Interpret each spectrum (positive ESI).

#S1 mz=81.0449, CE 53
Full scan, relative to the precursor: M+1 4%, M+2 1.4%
# LOW
67.029, 70.954
# HIGH
53.998
# TOP
54.034 [C3H4N+ (HCN lost)], 81.045 [C4H5N2+ precursor]
Result: C4H5N2+; most likely C4H4N2 as [M+H]+. No structure assigned. Estimated probability 0.90. Eluted at 1785 s.
Chance of each structure for C4H4N2 [M+H]+: Pyrimidine, c1cncnc1: 30% | Pyrazine, c1cnccn1: 17% | Succinonitrile, N#CCCC#N: 9% | Pyridazine, c1ccnnc1: 8% | cyclobut-3-ene-1,2-diimine, N=c1ccc1=N: 6% | none of these: 30%

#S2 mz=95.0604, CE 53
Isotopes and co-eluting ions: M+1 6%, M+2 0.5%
# LOW
55.042, 95.061 [C5H7N2+ precursor]
# TOP
54.034 [C3H4N+ (C2H3N lost)]
Result: Ion formula C5H7N2+; adduct and structure open. Estimated probability 1.00. Eluted at 1785 s.

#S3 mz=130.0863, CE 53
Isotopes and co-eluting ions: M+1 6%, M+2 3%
# LOW
70.029 [C3H4NO+ (C3H8O lost)], 57.070 [C4H9+ (C2H3NO2 lost)], 74.097 [C4H12N+ (C2O2 lost)], 130.086 [C6H12NO2+ precursor], 71.061
# MID
85.040, 84.081 [C5H10N+ (CH2O2 lost)]
# TOP
88.039 [C3H6NO2+ (C3H6 lost)], 71.013 [C3H3O2+ (C3H9N lost)]
Result: C6H12NO2+; most likely C6H11NO2 as [M+H]+. No structure assigned. Estimated probability 0.95. Eluted at 1785 s.
Chance of each structure for C6H11NO2 [M+H]+: CC(C)NC(=O)C=CO (in silico): 9% | 3-propoxyprop-2-enamide, CCCOC=CC(N)=O: 3% | 3-hydroxy-N-propylprop-2-enamide, CCCNC(=O)C=CO: 3% | none of these: 85%

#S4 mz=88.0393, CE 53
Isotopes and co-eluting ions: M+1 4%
# LOW
70.029 [C3H4NO+ (H2O lost)]
# MID
88.039 [C3H6NO2+ precursor], 70.065
# TOP
71.013 [C3H3O2+ (NH3 lost)]
Result: Ion formula C3H6NO2+; adduct and structure open. Estimated probability 1.00. Eluted at 1795 s.

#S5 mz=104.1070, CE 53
# LOW
87.044, 86.060, 92.000
# HIGH
60.081 [C3H10N+ (C2H4O lost)]
# TOP
104.107 [C5H14NO+ precursor], 58.066 [C3H8N+ (C2H6O lost)]
Result: Ion formula C5H14NO+; adduct and structure open. Class: Organonitrogen compounds. Estimated probability 1.00. Eluted at 1795 s.

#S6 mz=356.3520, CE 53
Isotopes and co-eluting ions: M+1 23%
# MID
311.296, 90.092 [C4H12NO+], 57.070 [C4H9+], 70.065 [C4H8N+]
# TOP
356.353 [C22H46NO2+ precursor], 72.081 [C4H10N+]
Result: C22H46NO2+; most likely C22H45NO2 as [M+H]+. No structure assigned. Class: Fatty Acyls. Estimated probability 0.99. Eluted at 1795 s.
Chance of each structure for C22H45NO2 [M+H]+: 2-(dimethylamino)ethyl octadecanoate, CCCCCCCCCCCCCCCCCC(=O)OCCN(C)C: 28% | 1-(dimethylamino)ethyl octadecanoate, CCCCCCCCCCCCCCCCCC(=O)OC(C)N(C)C: 4% | none of these: 68%

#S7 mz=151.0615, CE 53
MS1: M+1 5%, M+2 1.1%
# LOW
94.040 [C4H4N3+ (C2H3NO lost)], 124.051 [C5H6N3O+ (HCN lost)], 79.029 [C4H3N2+ (C2H4N2O lost)], 81.045 [C4H5N2+ (C2H2N2O lost)], 106.040 [C5H4N3+ (CH3NO lost)], 67.029 [C3H3N2+ (C3H4N2O lost)], 128.045, 112.051, 108.055 [C5H6N3+ (HNCO lost)], 69.939, 126.066, 70.089
# MID
110.035 [C4H4N3O+ (C2H3N lost)], 55.030 [C2H3N2+ (C4H4N2O lost)], 133.051 [C6H5N4+ (H2O lost)], 82.040 [C3H4N3+ (C3H3NO lost)]
# TOP
151.062 [C6H7N4O+ precursor]
Result: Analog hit: Hypoxanthine | O=c1[nH]cnc2[nH]cnc12 | [M+H]+ | delta +14.0157 | +CH2. 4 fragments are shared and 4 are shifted. Formula C6H6N4O, [M+H]+. The formula is firmer than the structure. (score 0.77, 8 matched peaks). Eluted at 1798 s.

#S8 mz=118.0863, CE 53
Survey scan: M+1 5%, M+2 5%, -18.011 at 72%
# MID
64.886
# HIGH
79.029, 74.060 [C3H8NO+ (C2H4O lost)], 56.050 [C3H6N+ (C2H6O2 lost)], 92.004
# TOP
52.019 [C3H2N+ (C2H10O2 lost)]
Result: Ion formula C5H12NO2+; adduct and structure open. Estimated probability 0.99. Eluted at 1799 s.

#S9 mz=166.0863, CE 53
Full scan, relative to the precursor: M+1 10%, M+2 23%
# MID
92.005, 95.050 [C6H7O+ (C3H5NO lost)], 92.000, 166.085 [C9H12NO2+ precursor], 116.952, 95.074, 81.885, 59.978, 61.072
# HIGH
103.054 [C8H7+ (CH5NO2 lost)]
# TOP
120.081 [C8H10N+ phenylalanine immonium]
Result: Best structure, with high confidence: Phenylalanine, NC(Cc1ccccc1)C(=O)O (C9H11NO2, [M+H]+). Class: Carboxylic acids and derivatives. Estimated probability 0.91. Eluted at 1801 s.
Chance of each structure for C9H11NO2 [M+H]+: Phenylalanine, NC(Cc1ccccc1)C(=O)O: 91% | none of these: 9%

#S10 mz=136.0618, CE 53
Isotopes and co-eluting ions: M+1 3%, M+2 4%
# LOW
113.027, 72.895
# MID
119.035 [C5H3N4+ (NH3 lost)]
# TOP
136.062 [C5H6N5+ precursor]
Result: Ion formula C5H6N5+; adduct and structure open. Estimated probability 1.00. Eluted at 1802 s.

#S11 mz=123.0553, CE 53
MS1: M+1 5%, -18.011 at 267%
# MID
96.045 [C5H6NO+ (HCN lost)], 90.001, 95.061 [C5H7N2+ (CO lost)], 94.010
# HIGH
80.050 [C5H6N+ (HNCO lost)]
# TOP
123.056 [C6H7N2O+ precursor]
Result: C6H7N2O+; most likely C6H6N2O as [M+H]+. No structure assigned. Estimated probability 0.98. Eluted at 1802 s.
Chance of each structure for C6H6N2O [M+H]+: Nicotinamide, NC(=O)c1cccnc1: 48% | Isonicotinamide, NC(=O)c1ccncc1: 14% | none of these: 38%

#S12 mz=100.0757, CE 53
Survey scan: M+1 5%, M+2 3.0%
# LOW
86.060 [C4H8NO+ (CH2 lost)]
# MID
92.002, 58.066 [C3H8N+ (C2H2O lost)]
# HIGH
72.045 [C3H6NO+ (C2H4 lost)]
# TOP
87.068, 61.040
Result: Ion formula C5H10NO+; adduct and structure open. Estimated probability 0.90. Eluted at 1805 s.

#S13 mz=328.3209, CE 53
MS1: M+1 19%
# LOW
78.033
# MID
283.263 [C18H35O2+ (C2H7N lost)], 57.070 [C4H9+], 90.091 [C4H12NO+], 70.065 [C4H8N+], 55.054 [C4H7+], 200.125, 273.318, 56.050 [C3H6N+], 107.854
# TOP
328.321 [C20H42NO2+ precursor], 72.081 [C4H10N+]
Result: C20H42NO2+; most likely C20H41NO2 as [M+H]+. No structure assigned. Class: Fatty Acyls. Estimated probability 0.96. Eluted at 1805 s.
Chance of each structure for C20H41NO2 [M+H]+: 2-(dimethylamino)ethyl hexadecanoate, CCCCCCCCCCCCCCCC(=O)OCCN(C)C: 16% | 1-(dimethylamino)ethyl hexadecanoate, CCCCCCCCCCCCCCCC(=O)OC(C)N(C)C: 9% | none of these: 75%

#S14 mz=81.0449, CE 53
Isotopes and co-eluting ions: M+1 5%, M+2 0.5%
# LOW
67.029, 62.960
# HIGH
53.998
# TOP
54.034 [C3H4N+ (HCN lost)], 81.045 [C4H5N2+ precursor]
Result: C4H5N2+; most likely C4H4N2 as [M+H]+. No structure assigned. Estimated probability 0.90. Eluted at 1808 s.
Chance of each structure for C4H4N2 [M+H]+: Pyrimidine, c1cncnc1: 30% | Pyrazine, c1cnccn1: 17% | Succinonitrile, N#CCCC#N: 9% | Pyridazine, c1ccnnc1: 8% | cyclobut-3-ene-1,2-diimine, N=c1ccc1=N: 6% | none of these: 30%

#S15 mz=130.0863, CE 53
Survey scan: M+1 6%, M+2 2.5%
# LOW
84.081 [C5H10N+ (CH2O2 lost)], 74.097 [C4H12N+ (C2O2 lost)], 70.029 [C3H4NO+ (C3H8O lost)], 57.070, 130.086 [C6H12NO2+ precursor], 106.981
# MID
85.040
# TOP
88.039 [C3H6NO2+ (C3H6 lost)], 71.013 [C3H3O2+ (C3H9N lost)]
Result: C6H12NO2+; most likely C6H11NO2 as [M+H]+. No structure assigned. Estimated probability 0.95. Eluted at 1808 s.
Chance of each structure for C6H11NO2 [M+H]+: CC(C)NC(=O)C=CO (in silico): 9% | 3-propoxyprop-2-enamide, CCCOC=CC(N)=O: 3% | 3-hydroxy-N-propylprop-2-enamide, CCCNC(=O)C=CO: 3% | none of these: 85%

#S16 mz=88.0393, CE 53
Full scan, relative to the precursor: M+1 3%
# LOW
70.029 [C3H4NO+ (H2O lost)], 74.968
# MID
70.065
# HIGH
88.039 [C3H6NO2+ precursor]
# TOP
71.013 [C3H3O2+ (NH3 lost)]
Result: Ion formula C3H6NO2+; adduct and structure open. Estimated probability 1.00. Eluted at 1817 s.

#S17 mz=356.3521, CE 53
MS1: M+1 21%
# MID
70.065 [C4H8N+], 267.162, 315.855, 90.091 [C4H12NO+], 261.034
# TOP
356.352 [C22H46NO2+ precursor], 72.081 [C4H10N+]
Result: Ion formula C22H46NO2+; adduct and structure open. Estimated probability 1.00. Eluted at 1818 s.

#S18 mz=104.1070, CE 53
# LOW
87.044, 92.003, 69.033
# MID
60.081 [C3H10N+ (C2H4O lost)]
# HIGH
104.107 [C5H14NO+ precursor]
# TOP
58.066 [C3H8N+ (C2H6O lost)]
Result: Ion formula C5H14NO+; adduct and structure open. Class: Organonitrogen compounds. Estimated probability 1.00. Eluted at 1818 s.

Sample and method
MS platform: Thermo Q Exactive Orbitrap
Run type: pooled QC
This injection: treatment group: Quality Control; chromatography: HILIC; Merck SeQuant ZIC-HILIC (150 x 2.1 mm, 5 µm); material: Duodenum; sample source: Quality Control
Study: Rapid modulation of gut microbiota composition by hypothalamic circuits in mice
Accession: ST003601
